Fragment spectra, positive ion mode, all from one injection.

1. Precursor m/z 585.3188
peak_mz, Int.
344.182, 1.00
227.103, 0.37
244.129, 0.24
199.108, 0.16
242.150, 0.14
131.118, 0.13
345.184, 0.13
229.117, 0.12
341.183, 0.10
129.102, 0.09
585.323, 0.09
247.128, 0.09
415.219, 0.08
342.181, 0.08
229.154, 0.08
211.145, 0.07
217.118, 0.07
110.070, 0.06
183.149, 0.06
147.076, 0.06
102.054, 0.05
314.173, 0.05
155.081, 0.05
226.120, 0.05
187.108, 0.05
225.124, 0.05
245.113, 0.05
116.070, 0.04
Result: Fragments: 199.108 C9H15N2O3+, 131.118 C6H15N2O+. Ion C26H45N6O9+, likely [M+H]+ of C26H44N6O9; structure open. RT 254 s.

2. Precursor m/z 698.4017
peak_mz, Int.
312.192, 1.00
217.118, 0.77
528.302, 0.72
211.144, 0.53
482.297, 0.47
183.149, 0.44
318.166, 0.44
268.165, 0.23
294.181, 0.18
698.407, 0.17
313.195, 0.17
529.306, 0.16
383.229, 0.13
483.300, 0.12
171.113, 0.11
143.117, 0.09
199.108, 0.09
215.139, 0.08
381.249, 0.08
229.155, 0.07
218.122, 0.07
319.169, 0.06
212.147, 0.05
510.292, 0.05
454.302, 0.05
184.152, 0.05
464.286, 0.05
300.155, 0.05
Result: Main product ions: 211.144 C11H19N2O2+, 199.108 C9H15N2O3+, 171.113 C8H15N2O2+, 143.117 C7H15N2O+. Ion C32H56N7O10+, likely [M+H]+ of C32H55N7O10; structure open. Likely class: Polypeptides. RT 256 s.

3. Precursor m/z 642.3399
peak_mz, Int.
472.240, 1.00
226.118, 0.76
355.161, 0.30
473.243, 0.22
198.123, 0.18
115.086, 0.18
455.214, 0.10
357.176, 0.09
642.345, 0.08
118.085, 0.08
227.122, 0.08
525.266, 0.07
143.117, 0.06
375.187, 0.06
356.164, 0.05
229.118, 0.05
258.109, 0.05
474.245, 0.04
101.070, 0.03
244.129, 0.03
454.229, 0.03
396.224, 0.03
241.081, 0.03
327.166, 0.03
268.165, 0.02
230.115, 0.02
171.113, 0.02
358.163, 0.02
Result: Fragments: 226.118 C10H16N3O3+, 198.123 C9H16N3O2+, 118.085 C5H12NO2+, 115.086 C5H11N2O+. Ion C28H48N7O10+, likely [M+H]+ of C28H47N7O10; structure open. Likely class: Polypeptides. RT 263 s.
Chance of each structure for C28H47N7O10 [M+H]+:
- CCC(C)C(NC(=O)CN)C(=O)N1CCCC1C(=O)NC(CCC(N)=O)C(=O)NC(CCC(=O)O)C(=O)NC(C(=O)O)C(C)C (in silico), p=10%
- not listed, p=90%

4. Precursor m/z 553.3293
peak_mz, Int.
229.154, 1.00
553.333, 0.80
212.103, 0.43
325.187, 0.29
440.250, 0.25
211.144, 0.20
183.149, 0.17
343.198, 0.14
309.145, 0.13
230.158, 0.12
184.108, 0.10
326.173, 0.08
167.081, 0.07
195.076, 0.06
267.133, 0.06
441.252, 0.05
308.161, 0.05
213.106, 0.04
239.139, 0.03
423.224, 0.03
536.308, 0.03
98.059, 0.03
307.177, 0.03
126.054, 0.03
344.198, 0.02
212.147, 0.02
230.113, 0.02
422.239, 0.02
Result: Fragments: 325.187 C15H25N4O4+, 309.145 C15H21N2O5+, 212.103 C9H14N3O3+, 211.144 C11H19N2O2+. Ion C26H45N6O7+, likely [M+H]+ of C26H44N6O7; structure open. RT 286 s.

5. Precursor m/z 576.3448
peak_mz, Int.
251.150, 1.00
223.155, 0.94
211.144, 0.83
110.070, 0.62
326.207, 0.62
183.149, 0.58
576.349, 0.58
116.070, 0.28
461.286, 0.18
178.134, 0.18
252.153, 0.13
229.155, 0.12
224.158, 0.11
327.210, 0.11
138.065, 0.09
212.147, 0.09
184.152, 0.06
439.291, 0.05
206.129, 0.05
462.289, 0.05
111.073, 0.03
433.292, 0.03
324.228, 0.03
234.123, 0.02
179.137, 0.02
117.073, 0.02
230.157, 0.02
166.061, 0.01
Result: Ion C28H46N7O6+, likely [M+H]+ of C28H45N7O6; structure open. Likely class: Polypeptides. RT 290 s.
Chance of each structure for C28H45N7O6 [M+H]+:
- CC(C)CC(NC(=O)C1CCCN1C(=O)C(CC(C)C)NC(=O)C(N)Cc1cnc[nH]1)C(=O)N1CCCC1C(=O)O, p=13%
- CCC(C)C(NC(=O)C1CCCN1C(=O)C(NC(=O)C(N)Cc1cnc[nH]1)C(C)CC)C(=O)N1CCCC1C(=O)O (in silico), p=4%
- CCC(C)C(NC(=O)C(N)Cc1cnc[nH]1)C(=O)N1CCCC1C(=O)NC(CC(C)C)C(=O)N1CCCC1C(=O)O (in silico), p=3%
- not listed, p=80%

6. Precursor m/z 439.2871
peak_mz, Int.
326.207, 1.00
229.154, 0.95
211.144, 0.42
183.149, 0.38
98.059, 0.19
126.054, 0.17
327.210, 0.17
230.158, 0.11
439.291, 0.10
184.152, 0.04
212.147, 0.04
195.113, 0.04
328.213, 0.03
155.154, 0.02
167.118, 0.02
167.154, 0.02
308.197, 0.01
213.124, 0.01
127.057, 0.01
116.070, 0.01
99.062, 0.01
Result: Fragment formulas: 211.144 C11H19N2O2+, 98.059 C5H8NO+. Ion C22H39N4O5+, likely [M+H]+ of C22H38N4O5; structure open. Likely class: Polypeptides. RT 293 s.
Chance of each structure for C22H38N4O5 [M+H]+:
- CC(C)CC(N)C(=O)N1CCCC1C(=O)N1CCCC1C(=O)NC(CC(C)C)C(=O)O, p=9%
- CCC(C)C(N)C(=O)N1CCCC1C(=O)N1CCCC1C(=O)NC(CC(C)C)C(=O)O (in silico), p=7%
- CCC(C)C(NC(=O)C1CCCN1C(=O)C1CCCN1C(=O)C(N)CC(C)C)C(=O)O (in silico), p=4%
- CCC(C)C(N)C(=O)N1CCCC1C(=O)N1CCCC1C(=O)NC(C(=O)O)C(C)CC (in silico), p=4%
- not listed, p=76%

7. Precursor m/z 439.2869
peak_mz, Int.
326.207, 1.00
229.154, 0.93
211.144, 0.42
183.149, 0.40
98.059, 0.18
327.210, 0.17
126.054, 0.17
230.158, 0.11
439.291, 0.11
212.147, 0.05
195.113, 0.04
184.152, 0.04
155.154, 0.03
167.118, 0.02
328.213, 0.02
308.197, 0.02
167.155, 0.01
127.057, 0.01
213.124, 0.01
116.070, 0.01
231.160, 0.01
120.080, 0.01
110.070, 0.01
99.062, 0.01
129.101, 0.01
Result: Main product ions: 211.144 C11H19N2O2+, 126.054 C6H8NO2+, 98.059 C5H8NO+. Ion C22H39N4O5+, likely [M+H]+ of C22H38N4O5; structure open. Likely class: Polypeptides. RT 294 s.
Chance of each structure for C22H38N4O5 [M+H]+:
- CC(C)CC(N)C(=O)N1CCCC1C(=O)N1CCCC1C(=O)NC(CC(C)C)C(=O)O, p=9%
- CCC(C)C(N)C(=O)N1CCCC1C(=O)N1CCCC1C(=O)NC(CC(C)C)C(=O)O (in silico), p=7%
- CCC(C)C(NC(=O)C1CCCN1C(=O)C1CCCN1C(=O)C(N)CC(C)C)C(=O)O (in silico), p=4%
- CCC(C)C(N)C(=O)N1CCCC1C(=O)N1CCCC1C(=O)NC(C(=O)O)C(C)CC (in silico), p=4%
- not listed, p=76%

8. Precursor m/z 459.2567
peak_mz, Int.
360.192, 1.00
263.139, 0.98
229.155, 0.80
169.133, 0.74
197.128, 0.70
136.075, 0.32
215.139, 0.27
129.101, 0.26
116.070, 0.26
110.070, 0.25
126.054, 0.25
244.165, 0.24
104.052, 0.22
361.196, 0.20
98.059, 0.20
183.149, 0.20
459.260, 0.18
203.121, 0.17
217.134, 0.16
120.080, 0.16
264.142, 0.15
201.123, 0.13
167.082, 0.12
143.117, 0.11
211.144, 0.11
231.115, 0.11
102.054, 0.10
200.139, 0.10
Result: Main product ions: 360.192 C19H26N3O4+, 169.133 C9H17N2O+. Ion C24H35N4O5+, likely [M+H]+ of C24H34N4O5; structure open. Likely class: Polypeptides. RT 297 s.
Chance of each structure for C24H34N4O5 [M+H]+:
- CC(C)C(N)C(=O)N1CCCC1C(=O)N1CCCC1C(=O)NC(Cc1ccccc1)C(=O)O (in silico), p=21%
- not listed, p=79%

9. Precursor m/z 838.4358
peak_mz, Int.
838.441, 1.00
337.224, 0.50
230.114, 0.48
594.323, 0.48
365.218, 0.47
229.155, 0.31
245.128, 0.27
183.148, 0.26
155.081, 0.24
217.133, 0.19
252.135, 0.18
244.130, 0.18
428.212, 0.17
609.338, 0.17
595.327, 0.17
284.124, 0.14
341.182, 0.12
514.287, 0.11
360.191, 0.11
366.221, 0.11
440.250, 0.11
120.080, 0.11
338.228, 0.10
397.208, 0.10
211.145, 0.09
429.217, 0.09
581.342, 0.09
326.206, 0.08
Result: Fragments: 217.133 C13H17N2O+, 155.081 C7H11N2O2+. Ion C41H60N9O10+, likely [M+H]+ of C41H59N9O10; structure open. Likely class: Peptidomimetics. RT 324 s.
Chance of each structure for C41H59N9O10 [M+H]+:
- CCC(C)C(NC(=O)C1CCCN1C(=O)CNC(=O)C1CCCN1C(=O)C(Cc1ccccc1)NC(=O)C1CCCN1)C(=O)N1CCCC1C(=O)NC(CC(N)=O)C(=O)O, p=52%
- CC(C)CC(NC(=O)C1CCCN1C(=O)CNC(=O)C1CCCN1C(=O)C(Cc1ccccc1)NC(=O)C1CCCN1)C(=O)N1CCCC1C(=O)NC(CC(N)=O)C(=O)O (in silico), p=5%
- not listed, p=43%

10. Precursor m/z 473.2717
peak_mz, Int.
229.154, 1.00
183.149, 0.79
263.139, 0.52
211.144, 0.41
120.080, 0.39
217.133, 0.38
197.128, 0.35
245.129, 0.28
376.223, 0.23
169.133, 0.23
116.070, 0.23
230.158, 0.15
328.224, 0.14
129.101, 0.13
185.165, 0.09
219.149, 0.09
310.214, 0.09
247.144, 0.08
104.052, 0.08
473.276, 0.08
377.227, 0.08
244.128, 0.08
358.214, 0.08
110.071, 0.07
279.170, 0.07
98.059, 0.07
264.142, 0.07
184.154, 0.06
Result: Peaks explained: 217.133 C13H17N2O+, 211.144 C11H19N2O2+, 197.128 C10H17N2O2+. Ion C25H37N4O5+, likely [M+H]+ of C25H36N4O5; structure open. Likely class: Polypeptides. RT 331 s.
Chance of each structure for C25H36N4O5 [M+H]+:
- CCC(C)C(NC(=O)C1CCCN1C(=O)C(Cc1ccccc1)NC(=O)C1CCCN1)C(=O)O (in silico), p=11%
- CC(C)CC(NC(=O)C1CCCN1C(=O)C(Cc1ccccc1)NC(=O)C1CCCN1)C(=O)O (in silico), p=6%
- not listed, p=83%

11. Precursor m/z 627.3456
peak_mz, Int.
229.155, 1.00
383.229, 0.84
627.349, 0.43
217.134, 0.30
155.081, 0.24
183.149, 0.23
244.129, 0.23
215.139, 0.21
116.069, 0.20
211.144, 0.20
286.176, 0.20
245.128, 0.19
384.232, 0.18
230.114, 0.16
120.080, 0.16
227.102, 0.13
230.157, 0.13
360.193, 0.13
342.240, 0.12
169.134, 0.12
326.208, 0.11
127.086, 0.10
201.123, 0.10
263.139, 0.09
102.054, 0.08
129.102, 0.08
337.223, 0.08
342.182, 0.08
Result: Peaks explained: 217.134 C13H17N2O+, 211.144 C11H19N2O2+, 155.081 C7H11N2O2+, 116.069 C5H10NO2+. Ion C32H47N6O7+, likely [M+H]+ of C32H46N6O7; structure open. Likely class: Polypeptides. RT 342 s.
Chance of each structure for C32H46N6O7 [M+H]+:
- Isoleucine, L-prolyl-phenylalanyl-prolylglycyl-prolyl-, CCC(C)C(NC(=O)C1CCCN1C(=O)CNC(=O)C1CCCN1C(=O)C(Cc1ccccc1)NC(=O)C1CCCN1)C(=O)O, p=20%
- CC(C)CC(NC(=O)C1CCCN1C(=O)CNC(=O)C1CCCN1C(=O)C(N)Cc1ccccc1)C(=O)N1CCCC1C(=O)O (in silico), p=4%
- not listed, p=76%

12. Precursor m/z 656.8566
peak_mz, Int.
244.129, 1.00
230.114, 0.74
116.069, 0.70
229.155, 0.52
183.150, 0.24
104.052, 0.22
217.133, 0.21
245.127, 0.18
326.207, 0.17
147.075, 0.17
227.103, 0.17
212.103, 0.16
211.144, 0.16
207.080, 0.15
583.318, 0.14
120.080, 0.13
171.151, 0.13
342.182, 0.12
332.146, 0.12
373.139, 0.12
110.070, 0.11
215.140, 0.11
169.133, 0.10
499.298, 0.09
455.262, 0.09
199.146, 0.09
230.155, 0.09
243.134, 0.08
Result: No confident match or formula. RT 375 s.

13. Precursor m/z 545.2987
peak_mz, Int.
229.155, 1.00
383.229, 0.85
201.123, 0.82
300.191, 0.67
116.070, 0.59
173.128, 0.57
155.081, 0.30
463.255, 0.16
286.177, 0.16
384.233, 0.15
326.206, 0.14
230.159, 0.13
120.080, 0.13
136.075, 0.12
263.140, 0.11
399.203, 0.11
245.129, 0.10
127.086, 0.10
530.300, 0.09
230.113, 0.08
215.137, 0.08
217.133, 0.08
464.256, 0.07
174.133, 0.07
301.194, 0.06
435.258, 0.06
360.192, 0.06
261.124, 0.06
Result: Unknown. RT 391 s.

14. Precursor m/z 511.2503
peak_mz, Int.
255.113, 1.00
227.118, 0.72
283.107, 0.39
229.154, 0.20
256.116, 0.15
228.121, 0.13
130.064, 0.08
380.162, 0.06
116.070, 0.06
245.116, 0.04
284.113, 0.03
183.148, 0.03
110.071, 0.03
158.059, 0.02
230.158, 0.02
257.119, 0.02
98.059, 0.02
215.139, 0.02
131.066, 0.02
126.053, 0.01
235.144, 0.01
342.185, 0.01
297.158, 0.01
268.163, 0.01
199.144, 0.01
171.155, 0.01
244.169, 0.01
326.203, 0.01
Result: Fragment formulas: 283.107 C16H15N2O3+, 227.118 C14H15N2O+, 130.064 C9H8N+, 116.070 C5H10NO2+. Ion C27H35N4O6+, likely [M+H]+ of C27H34N4O6; structure open. RT 403 s.

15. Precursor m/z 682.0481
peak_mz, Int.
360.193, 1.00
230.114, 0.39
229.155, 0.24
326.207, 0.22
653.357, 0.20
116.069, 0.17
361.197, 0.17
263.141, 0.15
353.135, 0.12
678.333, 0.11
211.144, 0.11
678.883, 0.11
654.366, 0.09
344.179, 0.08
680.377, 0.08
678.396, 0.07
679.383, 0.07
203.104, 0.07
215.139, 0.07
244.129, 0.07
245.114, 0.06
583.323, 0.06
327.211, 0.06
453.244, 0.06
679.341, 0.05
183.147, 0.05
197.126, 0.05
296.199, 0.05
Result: Not annotated. RT 403 s.

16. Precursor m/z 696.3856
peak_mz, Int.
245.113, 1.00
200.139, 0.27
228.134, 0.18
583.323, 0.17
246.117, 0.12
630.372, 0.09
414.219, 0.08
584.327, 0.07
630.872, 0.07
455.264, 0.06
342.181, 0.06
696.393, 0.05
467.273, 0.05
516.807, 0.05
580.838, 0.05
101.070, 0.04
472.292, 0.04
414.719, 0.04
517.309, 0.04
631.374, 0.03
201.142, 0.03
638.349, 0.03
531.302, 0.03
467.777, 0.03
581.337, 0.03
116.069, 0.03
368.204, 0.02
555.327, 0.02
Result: Unassigned. RT 404 s.

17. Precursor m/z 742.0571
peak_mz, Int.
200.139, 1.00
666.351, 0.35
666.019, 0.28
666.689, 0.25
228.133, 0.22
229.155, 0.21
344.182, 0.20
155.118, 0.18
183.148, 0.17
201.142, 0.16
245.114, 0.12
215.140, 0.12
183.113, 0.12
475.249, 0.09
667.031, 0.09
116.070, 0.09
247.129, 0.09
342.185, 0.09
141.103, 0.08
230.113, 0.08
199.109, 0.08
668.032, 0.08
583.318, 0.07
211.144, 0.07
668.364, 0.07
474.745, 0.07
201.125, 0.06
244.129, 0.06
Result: No confident match or formula. RT 421 s.

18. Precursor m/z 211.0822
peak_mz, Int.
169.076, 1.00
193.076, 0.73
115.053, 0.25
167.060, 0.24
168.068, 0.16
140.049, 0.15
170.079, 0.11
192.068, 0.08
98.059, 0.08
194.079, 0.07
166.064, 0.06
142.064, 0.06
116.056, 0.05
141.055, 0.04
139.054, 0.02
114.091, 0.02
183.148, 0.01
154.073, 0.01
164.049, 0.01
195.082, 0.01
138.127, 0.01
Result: 1-acetyl beta carboline, CC(=O)c1nccc2c1[nH]c1ccccc12; C13H10N2O, [M+H]+. No standard was run. Likely class: Harmala alkaloids. RT 437 s.
Chance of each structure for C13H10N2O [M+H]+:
- 1-acetyl beta carboline, CC(=O)c1nccc2c1[nH]c1ccccc12, p=94%
- not listed, p=6%

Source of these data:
Sample origin: Photorhabdus or Xenorhabdus
Acquired on: impact
Preparation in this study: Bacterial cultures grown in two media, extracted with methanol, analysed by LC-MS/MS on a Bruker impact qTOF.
Material: bacterial culture extract
Extract: methanol
Method: Bruker impact qTOF LC-MS/MS
Dataset: PhotoXeno Thai screen
MassIVE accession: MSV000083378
